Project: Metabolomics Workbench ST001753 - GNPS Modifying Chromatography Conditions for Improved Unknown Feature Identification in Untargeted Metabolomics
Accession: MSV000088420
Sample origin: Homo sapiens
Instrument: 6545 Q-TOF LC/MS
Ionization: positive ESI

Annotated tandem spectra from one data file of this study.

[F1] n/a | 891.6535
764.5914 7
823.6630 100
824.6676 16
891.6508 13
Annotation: Unassigned.

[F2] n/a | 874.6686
184.0726 73 C5H15NO4P+
874.6664 100 precursor
Annotation: Lipid: PC O-44:7 (C52H92NO7P, [M+H]+). Only the total of carbons and double bonds is known.

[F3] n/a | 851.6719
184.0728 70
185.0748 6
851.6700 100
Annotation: No annotation.

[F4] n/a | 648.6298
252.2675 4 C17H34N+
264.2678 100 C18H34N+
265.2710 6
282.2782 14 C18H36NO+
600.6058 4
612.6074 18 C42H78NO+ loss of 2 H2O
630.6177 83 C42H80NO2+ loss of H2O
631.6205 12
Annotation: Lipid: Cer 18:1;O2/24:1 (C42H81NO3, [M+H]+).

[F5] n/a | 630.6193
252.2677 7 C17H34N+
264.2671 100 C18H34N+
265.2702 6
282.2774 14 C18H36NO+
600.6044 4 C41H78NO+ loss of CH2O
612.6052 13 C42H78NO+ loss of H2O
630.6165 69 precursor
Annotation: The ion is C42H80NO2+. Class: Sphingolipids. Estimated probability 1.00.

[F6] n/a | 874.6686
86.0959 4 C5H12N+
184.0726 66 C5H15NO4P+
815.5764 3
874.6640 100 precursor
Annotation: [M+H]+ of PC O-44:7, C52H92NO7P (rule-based lipid annotation).

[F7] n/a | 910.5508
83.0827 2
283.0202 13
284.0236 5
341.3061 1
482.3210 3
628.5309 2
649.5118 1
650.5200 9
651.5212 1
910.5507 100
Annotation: No annotation.

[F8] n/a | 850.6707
184.0726 70 C5H15NO4P+
850.6710 100 precursor
Annotation: Level 3: PC O-42:5 | C50H92NO7P | [M+H]+.
